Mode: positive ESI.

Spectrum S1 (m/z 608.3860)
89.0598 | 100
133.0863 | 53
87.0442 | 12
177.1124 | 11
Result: C26H54O14, [M+NH4]+: HO-PEG13-OH or an isomer (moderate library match). OCCOCCOCCOCCOCCOCCOCCOCCOCCOCCOCCOCCOCCO. It comes off at 168 s.

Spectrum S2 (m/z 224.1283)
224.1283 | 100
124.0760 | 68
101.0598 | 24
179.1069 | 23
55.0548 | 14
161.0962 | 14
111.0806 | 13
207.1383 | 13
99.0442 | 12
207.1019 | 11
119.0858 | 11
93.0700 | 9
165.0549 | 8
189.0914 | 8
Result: The ion is C12H18NO3+. (p = 0.99). It comes off at 168 s.

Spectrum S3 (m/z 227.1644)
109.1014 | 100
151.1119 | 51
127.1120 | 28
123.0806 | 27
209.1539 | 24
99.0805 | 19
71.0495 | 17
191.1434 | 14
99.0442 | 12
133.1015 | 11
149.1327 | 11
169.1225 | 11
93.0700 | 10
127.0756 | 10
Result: The ion is C13H23O3+. (p = 1.00). It comes off at 169 s.

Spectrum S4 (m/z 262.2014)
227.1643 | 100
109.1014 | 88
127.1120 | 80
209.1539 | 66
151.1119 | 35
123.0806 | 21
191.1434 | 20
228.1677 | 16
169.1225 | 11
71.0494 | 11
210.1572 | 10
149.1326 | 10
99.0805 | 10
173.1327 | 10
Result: C13H28NO4+; most likely C13H24O4 as [M+NH4]+. No structure assigned. (p = 0.99). It comes off at 169 s.
Ranked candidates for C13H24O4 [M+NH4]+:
  CC(=O)CCC(O)C1(C)CCC(C(C)(C)O)O1 (11%)
  other (89%)

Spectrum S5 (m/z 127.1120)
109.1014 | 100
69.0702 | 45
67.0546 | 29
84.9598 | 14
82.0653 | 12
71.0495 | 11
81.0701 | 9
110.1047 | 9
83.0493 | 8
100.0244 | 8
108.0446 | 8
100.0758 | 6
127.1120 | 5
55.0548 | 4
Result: The ion is C8H15O+. (p = 1.00). It comes off at 170 s.
Ranked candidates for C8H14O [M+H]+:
  sulcatone, CC(=O)CCC=C(C)C (17%)
  5-Octen-2-one, CCC=CCCC(C)=O (5%)
  5-Methyl-5-hepten-2-one, CC=C(C)CCC(C)=O (5%)
  other (73%)

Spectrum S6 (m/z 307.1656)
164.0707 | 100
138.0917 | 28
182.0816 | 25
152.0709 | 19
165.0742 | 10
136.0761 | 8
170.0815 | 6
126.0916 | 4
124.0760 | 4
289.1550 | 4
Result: The ion is C16H23N2O4+. (p = 0.99). It comes off at 170 s.

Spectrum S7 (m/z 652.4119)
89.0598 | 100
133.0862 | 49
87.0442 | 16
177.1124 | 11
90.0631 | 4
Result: Level 3: C28H58O15 | [M+NH4]+ | HO-PEG14-OH or isomer | OCCOCCOCCOCCOCCOCCOCCOCCOCCOCCOCCOCCOCCOCCO. It comes off at 171 s.

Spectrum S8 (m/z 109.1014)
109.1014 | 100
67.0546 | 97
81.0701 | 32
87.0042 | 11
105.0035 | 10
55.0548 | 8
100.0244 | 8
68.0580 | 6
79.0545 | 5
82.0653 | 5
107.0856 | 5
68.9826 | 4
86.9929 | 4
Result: The ion is C8H13+. (p = 1.00). It comes off at 172 s.

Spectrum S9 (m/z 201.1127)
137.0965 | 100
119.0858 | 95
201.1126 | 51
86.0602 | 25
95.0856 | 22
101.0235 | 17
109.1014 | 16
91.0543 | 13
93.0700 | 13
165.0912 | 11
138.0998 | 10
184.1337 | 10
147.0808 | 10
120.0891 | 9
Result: The ion is C10H17O4+. (p = 1.00). It comes off at 175 s.

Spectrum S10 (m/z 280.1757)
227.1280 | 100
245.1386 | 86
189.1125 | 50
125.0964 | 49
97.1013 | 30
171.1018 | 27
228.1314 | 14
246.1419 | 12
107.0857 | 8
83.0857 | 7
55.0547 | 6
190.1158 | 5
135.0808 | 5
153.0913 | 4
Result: C12H26NO6+; most likely C12H22O6 as [M+NH4]+. No structure assigned. (p = 1.00). It comes off at 176 s.

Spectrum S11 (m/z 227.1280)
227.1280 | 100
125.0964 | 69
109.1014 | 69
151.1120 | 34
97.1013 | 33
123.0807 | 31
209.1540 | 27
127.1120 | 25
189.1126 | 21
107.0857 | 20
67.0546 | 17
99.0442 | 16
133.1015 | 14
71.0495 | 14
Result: The ion is C12H19O4+. (p = 1.00). It comes off at 176 s.

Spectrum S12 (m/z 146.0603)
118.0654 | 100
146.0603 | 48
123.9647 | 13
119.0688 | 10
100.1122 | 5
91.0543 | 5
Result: The ion is C9H8NO+. (p = 1.00). It comes off at 177 s.

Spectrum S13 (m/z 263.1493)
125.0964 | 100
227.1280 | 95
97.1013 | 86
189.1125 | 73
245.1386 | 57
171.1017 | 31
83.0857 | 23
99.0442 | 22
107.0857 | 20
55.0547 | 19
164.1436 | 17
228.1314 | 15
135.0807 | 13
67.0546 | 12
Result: Tentative: MG 9:1;O2 (C12H22O6, [M+H]+). Only the carbons, unsaturation and extra oxygens of the chain are known. It comes off at 177 s.

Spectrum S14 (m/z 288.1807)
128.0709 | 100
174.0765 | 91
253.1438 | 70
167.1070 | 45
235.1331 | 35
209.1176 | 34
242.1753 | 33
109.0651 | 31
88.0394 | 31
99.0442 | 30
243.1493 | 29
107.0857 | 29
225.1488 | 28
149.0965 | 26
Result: The ion is C14H26NO5+. (p = 0.99). It comes off at 178 s.

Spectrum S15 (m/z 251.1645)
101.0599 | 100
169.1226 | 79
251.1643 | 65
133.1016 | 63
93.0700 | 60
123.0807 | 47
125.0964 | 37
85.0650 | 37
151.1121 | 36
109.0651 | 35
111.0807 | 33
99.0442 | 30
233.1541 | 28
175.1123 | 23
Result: The ion is C15H23O3+. (p = 1.00). It comes off at 178 s.

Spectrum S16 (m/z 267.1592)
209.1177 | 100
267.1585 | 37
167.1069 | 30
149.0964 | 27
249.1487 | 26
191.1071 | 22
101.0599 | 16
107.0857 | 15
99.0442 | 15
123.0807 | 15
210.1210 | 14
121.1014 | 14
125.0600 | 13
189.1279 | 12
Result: The ion is C15H23O4+. (p = 1.00). It comes off at 178 s.

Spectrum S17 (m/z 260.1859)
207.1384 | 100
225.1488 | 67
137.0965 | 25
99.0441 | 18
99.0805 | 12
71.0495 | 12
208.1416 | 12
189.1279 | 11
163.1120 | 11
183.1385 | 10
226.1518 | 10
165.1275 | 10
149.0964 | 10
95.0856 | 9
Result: C13H26NO4+; most likely C13H22O4 as [M+NH4]+. No structure assigned. (p = 0.96). It comes off at 180 s.

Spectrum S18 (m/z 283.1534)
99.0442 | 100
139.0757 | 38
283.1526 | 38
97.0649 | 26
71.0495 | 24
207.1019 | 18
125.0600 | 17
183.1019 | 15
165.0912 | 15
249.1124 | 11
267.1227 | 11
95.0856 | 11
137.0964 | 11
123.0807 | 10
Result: The ion is C15H23O5+. (p = 0.99). It comes off at 181 s.
Ranked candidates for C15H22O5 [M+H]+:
  2,5,8,11,14-Pentadecanepentone, CC(=O)CCC(=O)CCC(=O)CCC(=O)CCC(C)=O (13%)
  4,4-bis(2-oxopropyl)nonane-2,5,8-trione, CC(=O)CCC(=O)C(CC(C)=O)(CC(C)=O)CC(C)=O (7%)
  other (80%)

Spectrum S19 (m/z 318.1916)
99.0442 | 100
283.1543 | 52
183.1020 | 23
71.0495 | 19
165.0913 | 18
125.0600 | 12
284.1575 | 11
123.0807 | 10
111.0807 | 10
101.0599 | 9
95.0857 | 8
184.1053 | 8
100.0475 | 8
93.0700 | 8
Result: C15H28NO6+; most likely C15H24O6 as [M+NH4]+. No structure assigned. (p = 0.94). It comes off at 182 s.

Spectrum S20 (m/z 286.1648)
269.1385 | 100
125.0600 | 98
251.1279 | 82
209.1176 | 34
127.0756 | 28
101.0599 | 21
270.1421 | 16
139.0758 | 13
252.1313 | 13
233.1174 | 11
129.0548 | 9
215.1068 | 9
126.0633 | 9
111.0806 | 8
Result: C14H24NO5+; most likely C14H20O5 as [M+NH4]+. No structure assigned. (p = 0.98). It comes off at 184 s.
Ranked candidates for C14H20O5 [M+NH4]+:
  CC1(C2CCC(C3(C)CCC(=O)O3)O2)CCC(=O)O1 (47%)
  other (53%)

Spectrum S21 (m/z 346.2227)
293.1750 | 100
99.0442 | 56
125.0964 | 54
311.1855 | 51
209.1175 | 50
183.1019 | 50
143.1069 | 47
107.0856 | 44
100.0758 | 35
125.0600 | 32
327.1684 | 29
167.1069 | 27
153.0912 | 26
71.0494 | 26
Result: The ion is C17H32NO6+. (p = 1.00). It comes off at 185 s.

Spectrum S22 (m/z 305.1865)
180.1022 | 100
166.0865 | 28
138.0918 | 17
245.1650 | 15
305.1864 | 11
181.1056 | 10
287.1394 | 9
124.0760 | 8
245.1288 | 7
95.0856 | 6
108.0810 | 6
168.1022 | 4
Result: The ion is C17H25N2O3+. (p = 0.98). It comes off at 185 s.

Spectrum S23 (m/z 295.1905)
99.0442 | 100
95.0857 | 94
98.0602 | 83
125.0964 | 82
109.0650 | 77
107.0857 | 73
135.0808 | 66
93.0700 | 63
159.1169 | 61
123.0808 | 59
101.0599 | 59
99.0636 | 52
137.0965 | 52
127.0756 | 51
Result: C17H27O4+; most likely C17H26O4 as [M+H]+. No structure assigned. (p = 0.95). It comes off at 186 s.

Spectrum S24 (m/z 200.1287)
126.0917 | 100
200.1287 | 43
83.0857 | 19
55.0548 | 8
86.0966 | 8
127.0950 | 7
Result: The ion is C10H18NO3+. (p = 1.00). It comes off at 186 s.

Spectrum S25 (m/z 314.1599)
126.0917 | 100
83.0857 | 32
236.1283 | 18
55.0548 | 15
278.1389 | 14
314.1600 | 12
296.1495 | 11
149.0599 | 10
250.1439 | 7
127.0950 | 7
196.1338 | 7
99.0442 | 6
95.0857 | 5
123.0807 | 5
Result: The ion is C15H24NO6+. (p = 0.97). It comes off at 186 s.

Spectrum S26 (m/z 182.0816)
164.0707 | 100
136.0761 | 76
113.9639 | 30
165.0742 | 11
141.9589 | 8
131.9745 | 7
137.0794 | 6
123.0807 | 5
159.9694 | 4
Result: C9H12NO3+; most likely C9H11NO3 as [M+H]+. No structure assigned. (p = 0.90). It comes off at 187 s.

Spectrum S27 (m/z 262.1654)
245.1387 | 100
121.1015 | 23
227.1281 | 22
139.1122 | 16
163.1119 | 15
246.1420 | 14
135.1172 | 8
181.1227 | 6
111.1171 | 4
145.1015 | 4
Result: The ion is C12H24NO5+. (p = 1.00). It comes off at 188 s.

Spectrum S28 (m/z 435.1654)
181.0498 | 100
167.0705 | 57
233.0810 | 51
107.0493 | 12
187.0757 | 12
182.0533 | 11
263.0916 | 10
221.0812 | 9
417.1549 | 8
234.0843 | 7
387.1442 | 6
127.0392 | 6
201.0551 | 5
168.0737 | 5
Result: C22H27O9+; most likely C22H26O9 as [M+H]+. No structure assigned. Class: Furanoid lignans. (p = 0.98). It comes off at 190 s.
Ranked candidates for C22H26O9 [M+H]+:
  Ciwujiatone, COc1cc(C(=O)C2COC(c3cc(OC)c(O)c(OC)c3)C2CO)cc(OC)c1O (45%)
  COc1cc(C2OCC3C2COC3(O)c2cc(OC)c(O)c(OC)c2)cc(OC)c1O (in silico) (3%)
  other (52%)

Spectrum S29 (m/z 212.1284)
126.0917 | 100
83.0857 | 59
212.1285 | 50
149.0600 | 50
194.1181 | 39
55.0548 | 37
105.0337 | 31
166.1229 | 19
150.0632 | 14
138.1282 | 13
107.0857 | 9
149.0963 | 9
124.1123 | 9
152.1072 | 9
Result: The ion is C11H18NO3+. (p = 0.99). It comes off at 191 s.

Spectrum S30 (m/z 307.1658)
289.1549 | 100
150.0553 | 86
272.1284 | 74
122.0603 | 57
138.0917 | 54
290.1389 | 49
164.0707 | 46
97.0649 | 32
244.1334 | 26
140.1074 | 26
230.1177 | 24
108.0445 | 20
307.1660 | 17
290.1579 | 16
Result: The ion is C16H23N2O4+. (p = 0.98). It comes off at 191 s.

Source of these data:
Sample origin: Homo sapiens
MS platform: Q Exactive
Study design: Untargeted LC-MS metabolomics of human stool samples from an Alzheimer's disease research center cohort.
Material: stool
Study: U19 Stanford ADRC Samples
MassIVE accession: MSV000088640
